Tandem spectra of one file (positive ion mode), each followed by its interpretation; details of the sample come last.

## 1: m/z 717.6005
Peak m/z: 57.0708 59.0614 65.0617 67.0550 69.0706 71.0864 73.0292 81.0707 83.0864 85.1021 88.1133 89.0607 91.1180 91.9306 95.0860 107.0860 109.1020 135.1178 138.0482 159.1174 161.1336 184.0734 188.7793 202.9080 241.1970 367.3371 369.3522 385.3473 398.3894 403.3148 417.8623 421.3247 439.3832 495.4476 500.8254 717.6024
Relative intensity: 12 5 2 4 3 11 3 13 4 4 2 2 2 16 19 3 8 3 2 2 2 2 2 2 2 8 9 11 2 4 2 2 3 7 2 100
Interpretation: Ion formula probably C43H82NaO6+. tR 15.5 min.
Peaks:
- 57.0708 C4H9+
- 67.0550 C5H7+
- 69.0706 C5H9+
- 71.0864 C5H11+
- 73.0292 C3H5O2+
- 81.0707 C6H9+
- 83.0864 C6H11+
- 85.1021 C6H13+
- 95.0860 C7H11+
- 107.0860 C8H11+
- 109.1020 C8H13+
- 135.1178 C10H15+
- 159.1174 C12H15+
- 161.1336 C12H17+
- 241.1970 C18H25+
- 439.3832 C27H51O4+
- 495.4476 C31H59O4+
- 717.6024 C43H82NaO6+ precursor

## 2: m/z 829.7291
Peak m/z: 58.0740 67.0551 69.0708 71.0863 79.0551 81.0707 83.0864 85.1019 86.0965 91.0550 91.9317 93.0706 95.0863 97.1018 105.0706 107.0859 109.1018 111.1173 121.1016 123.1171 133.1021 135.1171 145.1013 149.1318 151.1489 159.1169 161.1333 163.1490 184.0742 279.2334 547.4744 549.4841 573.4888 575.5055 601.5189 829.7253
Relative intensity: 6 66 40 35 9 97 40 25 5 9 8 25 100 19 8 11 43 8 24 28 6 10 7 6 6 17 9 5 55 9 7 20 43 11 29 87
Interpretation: Level 4: C53H96O6 | [M+H]+. tR 16.2 min.
Peaks:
- 67.0551 C5H7+
- 69.0708 C5H9+
- 71.0863 C5H11+
- 79.0551 C6H7+
- 81.0707 C6H9+
- 83.0864 C6H11+
- 85.1019 C6H13+
- 91.0550 C7H7+
- 93.0706 C7H9+
- 95.0863 C7H11+
- 97.1018 C7H13+
- 105.0706 C8H9+
- 107.0859 C8H11+
- 109.1018 C8H13+
- 111.1173 C8H15+
- 121.1016 C9H13+
- 123.1171 C9H15+
- 133.1021 C10H13+
- 135.1171 C10H15+
- 145.1013 C11H13+
- 151.1489 C11H19+
- 159.1169 C12H15+
- 161.1333 C12H17+
- 163.1490 C12H19+
- 279.2334 C18H31O2+
- 547.4744 C35H63O4+
- 573.4888 C37H65O4+
- 575.5055 C37H67O4+
- 601.5189 C39H69O4+
- 829.7253 C53H97O6+ precursor

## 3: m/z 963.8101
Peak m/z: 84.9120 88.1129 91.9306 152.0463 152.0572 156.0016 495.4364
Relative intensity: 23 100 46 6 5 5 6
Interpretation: Composition C61H107N2O6+; not identified further. This ion alone may not settle the call. (p = 0.96). tR 16.2 min.
Peaks:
- 88.1129 C5H14N+
- 152.0572 C4H10NO5+
- 495.4364 C33H55N2O+

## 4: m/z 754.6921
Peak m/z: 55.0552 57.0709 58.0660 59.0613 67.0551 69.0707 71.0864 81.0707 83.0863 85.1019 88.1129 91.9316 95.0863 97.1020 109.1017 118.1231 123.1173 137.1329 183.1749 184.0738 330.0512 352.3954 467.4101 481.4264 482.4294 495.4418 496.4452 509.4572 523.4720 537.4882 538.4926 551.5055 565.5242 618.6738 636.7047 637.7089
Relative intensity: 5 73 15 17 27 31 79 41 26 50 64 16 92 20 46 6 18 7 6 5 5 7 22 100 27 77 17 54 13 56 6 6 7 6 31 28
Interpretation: Composition C46H92NO6+; not identified further. (p = 0.99). tR 16.0 min.
Peaks:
- 55.0552 C4H7+
- 57.0709 C4H9+
- 67.0551 C5H7+
- 69.0707 C5H9+
- 71.0864 C5H11+
- 81.0707 C6H9+
- 83.0863 C6H11+
- 85.1019 C6H13+
- 95.0863 C7H11+
- 97.1020 C7H13+
- 109.1017 C8H13+
- 123.1173 C9H15+
- 137.1329 C10H17+
- 183.1749 C12H23O+
- 352.3954 C24H50N+
- 467.4101 C29H55O4+
- 481.4264 C30H57O4+
- 495.4418 C31H59O4+
- 509.4572 C32H61O4+
- 523.4720 C33H63O4+
- 537.4882 C34H65O4+
- 551.5055 C35H67O4+
- 565.5242 C36H69O4+
- 636.7047 C43H90NO+

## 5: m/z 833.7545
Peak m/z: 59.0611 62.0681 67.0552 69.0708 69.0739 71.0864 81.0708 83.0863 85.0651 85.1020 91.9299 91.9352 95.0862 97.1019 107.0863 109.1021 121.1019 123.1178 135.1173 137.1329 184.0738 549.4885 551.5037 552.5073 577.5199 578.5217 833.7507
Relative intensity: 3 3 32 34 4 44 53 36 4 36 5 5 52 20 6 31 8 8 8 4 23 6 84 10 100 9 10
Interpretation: Tentative: TG 50:1 (C53H100O6, [M+H]+). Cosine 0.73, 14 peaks. tR 16.8 min.
Peaks:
- 69.0708 C5H9+
- 71.0864 C5H11+
- 81.0708 C6H9+
- 83.0863 C6H11+
- 85.1020 C6H13+
- 95.0862 C7H11+
- 97.1019 C7H13+
- 109.1021 C8H13+
- 121.1019 C9H13+
- 123.1178 C9H15+
- 135.1173 C10H15+
- 137.1329 C10H17+
- 551.5037 C35H67O4+
- 577.5199 C37H69O4+

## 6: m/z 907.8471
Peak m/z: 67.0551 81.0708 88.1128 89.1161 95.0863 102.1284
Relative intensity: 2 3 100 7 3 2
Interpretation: Composition C56H111N2O6+; not identified further. This ion alone may not settle the call. (p = 0.92). tR 16.7 min.
Peaks:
- 88.1128 C5H14N+

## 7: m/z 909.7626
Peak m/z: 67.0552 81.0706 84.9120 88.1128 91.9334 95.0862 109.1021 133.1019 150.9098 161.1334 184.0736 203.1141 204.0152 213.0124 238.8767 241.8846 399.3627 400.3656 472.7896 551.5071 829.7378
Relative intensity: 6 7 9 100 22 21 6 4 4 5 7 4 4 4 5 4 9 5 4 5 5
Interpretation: Composition C57H101N2O6+; not identified further. This ion alone may not settle the call. (p = 0.92). tR 15.6 min.
Peaks:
- 67.0552 C5H7+
- 81.0706 C6H9+
- 88.1128 C5H14N+
- 95.0862 C7H11+
- 109.1021 C8H13+
- 133.1019 C10H13+
- 161.1334 C12H17+
- 551.5071 C35H67O4+

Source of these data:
Species: Homo sapiens
Acquired on: Q-Exactive
Study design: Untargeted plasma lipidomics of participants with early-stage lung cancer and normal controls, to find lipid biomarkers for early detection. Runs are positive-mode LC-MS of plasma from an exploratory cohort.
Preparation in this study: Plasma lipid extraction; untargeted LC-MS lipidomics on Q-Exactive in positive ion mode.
Clinical group: normal control
Material: plasma
Method: positive mode LC-MS, Q-Exactive
Study: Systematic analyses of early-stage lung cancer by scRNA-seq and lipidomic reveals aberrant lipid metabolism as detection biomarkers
